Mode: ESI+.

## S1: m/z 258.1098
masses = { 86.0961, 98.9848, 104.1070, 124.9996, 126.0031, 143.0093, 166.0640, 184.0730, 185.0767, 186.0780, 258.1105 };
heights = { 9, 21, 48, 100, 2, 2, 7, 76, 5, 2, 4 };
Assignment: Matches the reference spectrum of Glycero-3-phosphocholine. Formula C8H20NO6P, ion [M+H]+, structure C[N+](C)(C)CCOP(=O)([O-])OCC(O)CO. Isomers are not excluded. Class: Glycerophospholipids. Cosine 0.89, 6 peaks. Retention time: 17 s.
Assigned peaks: 258.1105: precursor | 184.0730: C5H15NO4P+ phosphocholine head group | 124.9996: C2H6O4P+ | 104.1070: C5H14NO+ choline | 98.9848: H4O4P+ | 86.0961: C5H12N+

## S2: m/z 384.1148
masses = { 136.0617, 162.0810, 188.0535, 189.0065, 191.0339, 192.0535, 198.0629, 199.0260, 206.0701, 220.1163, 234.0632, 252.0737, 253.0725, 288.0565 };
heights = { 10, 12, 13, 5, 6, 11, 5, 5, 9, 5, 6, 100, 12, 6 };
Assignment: C14H17N5O8, [M+H]+: S-N6-succinyladenosine or an isomer (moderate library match). c1(NC(CC(=O)O)C(=O)O)ncnc2c1ncn2C1OC(CO)C(O)C1O. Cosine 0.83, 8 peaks. Retention time: 40 s.
Assigned peaks: 253.0725: C13H9N4O2+ | 252.0737: C9H10N5O4+ | 234.0632: C9H8N5O3+ | 192.0535: C9H8N2O3+• | 188.0535: C5H8N4O4+• | 136.0617: C5H6N5+

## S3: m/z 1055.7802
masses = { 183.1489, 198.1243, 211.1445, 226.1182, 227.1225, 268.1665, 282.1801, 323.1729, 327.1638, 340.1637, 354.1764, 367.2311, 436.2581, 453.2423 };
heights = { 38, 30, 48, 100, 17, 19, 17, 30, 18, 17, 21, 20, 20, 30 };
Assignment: Unassigned. Retention time: 304 s.

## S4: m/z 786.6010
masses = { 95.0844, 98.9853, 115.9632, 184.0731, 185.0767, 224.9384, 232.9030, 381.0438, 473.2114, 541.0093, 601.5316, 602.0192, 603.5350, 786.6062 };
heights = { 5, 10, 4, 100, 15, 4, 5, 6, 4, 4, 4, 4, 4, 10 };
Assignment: [M+H]+ of PC 36:2, C44H84NO8P (rule-based lipid annotation). Retention time: 410 s.
Assigned peaks: 786.6062: precursor | 603.5350: C39H71O4+ | 184.0731: C5H15NO4P+

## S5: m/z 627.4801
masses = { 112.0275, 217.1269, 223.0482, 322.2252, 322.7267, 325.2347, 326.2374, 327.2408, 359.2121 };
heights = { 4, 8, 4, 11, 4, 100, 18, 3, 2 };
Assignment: Ion formula C34H68NaO8+; adduct and structure open. Likely class: Glycerolipids. (p = 0.99). Retention time: 428 s.
Assigned peaks: 325.2347: C17H34NaO4+

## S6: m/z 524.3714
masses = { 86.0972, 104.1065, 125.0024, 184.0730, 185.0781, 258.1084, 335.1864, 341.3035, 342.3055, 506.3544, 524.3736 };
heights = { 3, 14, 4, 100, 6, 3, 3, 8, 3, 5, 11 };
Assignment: LPC 18:0, C26H54NO7P, [M+H]+; lysophosphatidylcholine by its class-specific fragments. Retention time: 430 s.
Assigned peaks: 524.3736: precursor | 341.3035: C21H41O3+ | 184.0730: C5H15NO4P+ | 104.1065: C5H14NO+

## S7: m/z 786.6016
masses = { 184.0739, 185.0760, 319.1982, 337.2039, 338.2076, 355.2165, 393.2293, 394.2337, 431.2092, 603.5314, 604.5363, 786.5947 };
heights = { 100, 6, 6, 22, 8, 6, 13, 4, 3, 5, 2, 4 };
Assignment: PC 36:2, C44H84NO8P, [M+H]+; phosphatidylcholine by its class-specific fragments. Only the total of carbons and double bonds is known. Retention time: 459 s.
Assigned peaks: 786.5947: precursor | 337.2039: C22H27NO2+• | 184.0739: C5H15NO4P+

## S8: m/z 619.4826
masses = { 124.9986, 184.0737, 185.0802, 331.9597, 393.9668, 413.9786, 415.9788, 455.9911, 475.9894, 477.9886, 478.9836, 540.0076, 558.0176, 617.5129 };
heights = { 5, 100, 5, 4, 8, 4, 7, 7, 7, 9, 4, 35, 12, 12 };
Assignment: sphingomyelin; SM 28:1;O2; C33H67N2O6P; [M+H]+. Sum composition; the individual chains are not resolved. Retention time: 470 s.
Assigned peaks: 184.0737: C5H15NO4P+ | 124.9986: C4HN2O3+

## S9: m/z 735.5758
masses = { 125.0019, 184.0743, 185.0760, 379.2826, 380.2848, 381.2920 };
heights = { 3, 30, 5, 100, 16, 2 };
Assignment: Ion formula C42H80NaO8+; adduct and structure open. Likely class: Glycerolipids. (p = 0.95). Retention time: 483 s.

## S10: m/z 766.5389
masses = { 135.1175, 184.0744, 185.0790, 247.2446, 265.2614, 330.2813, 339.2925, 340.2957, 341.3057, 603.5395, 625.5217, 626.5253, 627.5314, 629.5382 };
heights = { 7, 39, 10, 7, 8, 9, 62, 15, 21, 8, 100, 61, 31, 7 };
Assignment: Ion formula C43H77NO8P+; adduct and structure open. Likely class: Glycerophospholipids. (p = 0.96). Retention time: 524 s.
Assigned peaks: 626.5253: C37H73NO4P+ | 625.5217: C41H69O4+ | 341.3057: C21H41O3+ | 339.2925: C24H37N+• | 135.1175: C10H15+

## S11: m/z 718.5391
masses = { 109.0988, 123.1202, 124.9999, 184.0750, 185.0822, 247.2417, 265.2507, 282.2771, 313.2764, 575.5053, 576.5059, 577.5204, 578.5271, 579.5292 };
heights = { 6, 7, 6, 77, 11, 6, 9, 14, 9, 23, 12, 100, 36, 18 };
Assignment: Ion formula C39H77NO8P+; adduct and structure open. Likely class: Glycerophospholipids. (p = 0.99). Retention time: 532 s.
Assigned peaks: 578.5271: C33H73NO4P+ | 577.5204: C37H69O4+ | 575.5053: C37H67O4+ | 247.2417: C18H31+ | 184.0750: C12H10NO+ | 124.9999: C2H6O4P+

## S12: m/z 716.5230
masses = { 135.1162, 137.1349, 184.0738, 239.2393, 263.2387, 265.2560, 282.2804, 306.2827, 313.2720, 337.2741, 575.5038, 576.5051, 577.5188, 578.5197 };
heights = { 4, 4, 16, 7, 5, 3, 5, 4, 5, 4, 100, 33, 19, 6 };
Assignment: Ion formula C39H75NO8P+; adduct and structure open. Likely class: Glycerophospholipids. (p = 1.00). Retention time: 546 s.
Assigned peaks: 577.5188: C37H69O4+ | 575.5038: C37H67O4+ | 337.2741: C21H37O3+ | 282.2804: C18H36NO+ | 184.0738: C5H15NO4P+

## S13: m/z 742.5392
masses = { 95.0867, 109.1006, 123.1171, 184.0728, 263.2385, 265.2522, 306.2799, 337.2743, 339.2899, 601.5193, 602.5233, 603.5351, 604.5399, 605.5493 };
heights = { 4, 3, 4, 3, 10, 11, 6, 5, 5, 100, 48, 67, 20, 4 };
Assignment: Fragments are those of a phosphatidylethanolamine. Mass fits PE 36:3, C41H76NO8P, as [M+H]+. Sum composition; the individual chains are not resolved. Retention time: 550 s.
Assigned peaks: 605.5493: C39H73O4+ | 603.5351: C39H71O4+ | 601.5193: C39H69O4+ | 339.2899: C21H39O3+ | 337.2743: C21H37O3+ | 306.2799: C20H36NO+ | 265.2522: C18H33O+

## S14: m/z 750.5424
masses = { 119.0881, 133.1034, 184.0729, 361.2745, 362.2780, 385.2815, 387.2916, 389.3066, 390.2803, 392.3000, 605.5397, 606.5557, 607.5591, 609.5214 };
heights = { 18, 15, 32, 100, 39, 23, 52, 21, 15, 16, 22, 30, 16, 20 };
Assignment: Ion formula C43H77NO7P+; adduct and structure open. (p = 0.94). Retention time: 557 s.
Assigned peaks: 390.2803: C27H36NO+ | 389.3066: C25H41O3+ | 361.2745: C23H37O3+ | 184.0729: C5H15NO4P+

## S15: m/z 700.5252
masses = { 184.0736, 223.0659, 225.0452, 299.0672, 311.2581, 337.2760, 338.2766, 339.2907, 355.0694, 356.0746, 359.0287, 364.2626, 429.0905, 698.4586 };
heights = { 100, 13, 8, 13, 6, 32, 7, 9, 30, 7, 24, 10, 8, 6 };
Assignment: Ion formula C39H75NO7P+; adduct and structure open. Likely class: Glycerophospholipids. (p = 0.99). Retention time: 575 s.
Assigned peaks: 339.2907: C21H39O3+ | 311.2581: C19H35O3+ | 299.0672: C13H16O6P+ | 184.0736: C5H15NO4P+

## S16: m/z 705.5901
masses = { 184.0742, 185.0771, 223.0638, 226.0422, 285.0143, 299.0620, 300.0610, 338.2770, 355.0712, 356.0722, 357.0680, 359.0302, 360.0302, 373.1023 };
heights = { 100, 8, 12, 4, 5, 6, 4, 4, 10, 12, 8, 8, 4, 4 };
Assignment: sphingomyelin; SM 34:0;O2; C39H81N2O6P; [M+H]+. Only the total of carbons and double bonds is known. Retention time: 575 s.
Assigned peaks: 184.0742: C5H15NO4P+

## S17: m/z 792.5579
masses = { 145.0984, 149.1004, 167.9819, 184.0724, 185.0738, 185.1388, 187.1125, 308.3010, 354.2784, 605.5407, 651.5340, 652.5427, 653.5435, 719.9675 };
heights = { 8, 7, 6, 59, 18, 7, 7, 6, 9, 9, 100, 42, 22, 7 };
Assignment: Ion formula C45H79NO8P+; adduct and structure open. (p = 1.00). Retention time: 579 s.
Assigned peaks: 652.5427: C39H75NO4P+ | 651.5340: C43H71O4+ | 187.1125: C13H15O+ | 184.0724: C9H12O4+•

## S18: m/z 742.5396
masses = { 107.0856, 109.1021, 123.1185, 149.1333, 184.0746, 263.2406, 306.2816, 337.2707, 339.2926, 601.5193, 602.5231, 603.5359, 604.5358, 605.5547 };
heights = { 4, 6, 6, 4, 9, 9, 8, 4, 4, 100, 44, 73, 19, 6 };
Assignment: Ion formula C41H77NO8P+; adduct and structure open. Likely class: Glycerophospholipids. (p = 0.99). Retention time: 583 s.
Assigned peaks: 603.5359: C39H71O4+ | 601.5193: C39H69O4+ | 109.1021: C8H13+

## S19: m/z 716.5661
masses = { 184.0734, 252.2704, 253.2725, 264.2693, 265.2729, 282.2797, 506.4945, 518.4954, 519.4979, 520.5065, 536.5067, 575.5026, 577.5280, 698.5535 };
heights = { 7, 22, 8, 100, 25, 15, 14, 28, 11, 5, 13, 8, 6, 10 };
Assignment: Likely formula C40H77NO9 ([M+H]+, ion C40H78NO9+). Likely class: Sphingolipids. (p = 0.98). Retention time: 583 s.
Assigned peaks: 698.5535: C40H76NO8+ | 575.5026: C37H67O4+ | 536.5067: C34H66NO3+ | 520.5065: C34H66NO2+ | 518.4954: C34H64NO2+ | 506.4945: C33H64NO2+ | 282.2797: C18H36NO+ | 264.2693: C18H34N+

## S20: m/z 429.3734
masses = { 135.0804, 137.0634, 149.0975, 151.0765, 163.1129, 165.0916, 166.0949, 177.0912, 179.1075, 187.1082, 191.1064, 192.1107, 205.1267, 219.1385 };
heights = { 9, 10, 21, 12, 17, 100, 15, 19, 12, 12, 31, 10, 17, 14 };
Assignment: Ion formula C29H49O2+; adduct and structure open. (p = 0.98). Retention time: 609 s.
Assigned peaks: 219.1385: C14H19O2+ | 191.1064: C12H15O2+ | 179.1075: C11H15O2+ | 177.0912: C11H13O2+ | 165.0916: C10H13O2+ | 135.0804: C9H11O+

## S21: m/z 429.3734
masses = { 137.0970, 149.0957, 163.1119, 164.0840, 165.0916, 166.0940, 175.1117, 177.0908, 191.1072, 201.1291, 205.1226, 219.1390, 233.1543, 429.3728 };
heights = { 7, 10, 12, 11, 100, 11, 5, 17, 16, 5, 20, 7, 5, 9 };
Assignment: Likely formula C29H48O2 ([M+H]+, ion C29H49O2+). Likely class: Prenol lipids. (p = 0.73). Retention time: 633 s.
Assigned peaks: 429.3728: precursor | 233.1543: C15H21O2+ | 219.1390: C14H19O2+ | 205.1226: C13H17O2+ | 191.1072: C12H15O2+ | 177.0908: C11H13O2+ | 175.1117: C12H15O+ | 165.0916: C10H13O2+ | 164.0840: C10H12O2+• | 163.1119: C11H15O+ | 149.0957: C10H13O+ | 137.0970: C9H13O+
Possible structures for C29H48O2 [M+H]+ (probability): C=C(C)CCCC(C)CCCC(C)CCCC1(C)CCc2c(C)c(O)c(C)c(C)c2O1 0.30 | C=C(C)C(CCC(C)CCCC(C)C)CCC1(C)CCc2c(C)c(O)c(C)c(C)c2O1 0.03 | something else 0.67

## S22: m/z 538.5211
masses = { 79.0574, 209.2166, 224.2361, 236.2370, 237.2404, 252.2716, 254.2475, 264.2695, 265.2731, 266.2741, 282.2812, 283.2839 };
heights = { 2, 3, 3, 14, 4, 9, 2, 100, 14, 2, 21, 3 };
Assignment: Head-group and chain ions give ceramide: Cer 18:1;O2/16:0, C34H67NO3, [M+H]+. Double-bond positions are not determined. Retention time: 646 s.
Assigned peaks: 264.2695: C18H34N+ | 236.2370: C16H30N+

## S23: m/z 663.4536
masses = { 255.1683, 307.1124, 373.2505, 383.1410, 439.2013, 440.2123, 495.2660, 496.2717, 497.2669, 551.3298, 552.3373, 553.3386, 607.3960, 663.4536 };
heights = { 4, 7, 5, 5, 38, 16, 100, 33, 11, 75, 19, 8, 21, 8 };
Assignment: Formula C42H63O4P, ion [M+H]+. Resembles Tris(2,4-di-tert-butylphenyl)phosphate (CC(C)(C)c1ccc(OP(=O)(Oc2ccc(C(C)(C)C)cc2C(C)(C)C)Oc2ccc(C(C)(C)C)cc2C(C)(C)C)c(C(C)(C)C)c1) but not peak for peak; possibly an isomer. (Organic acids and derivatives / Organic phosphoric acids and derivatives). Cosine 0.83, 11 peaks. Retention time: 671 s.
Assigned peaks: 663.4536: precursor | 552.3373: C34H49O4P+• | 551.3298: C34H48O4P+ | 495.2660: C30H40O4P+ | 440.2123: C26H33O4P+• | 439.2013: C26H32O4P+ | 383.1410: C22H24O4P+

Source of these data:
Organism or sample type: Homo sapiens
Mass spectrometer: maXis
Study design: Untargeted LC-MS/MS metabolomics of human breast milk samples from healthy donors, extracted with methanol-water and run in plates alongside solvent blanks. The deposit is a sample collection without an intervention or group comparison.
Extract: methanol-water (4:1)
Material: breast milk
Clinical group: healthy
Method: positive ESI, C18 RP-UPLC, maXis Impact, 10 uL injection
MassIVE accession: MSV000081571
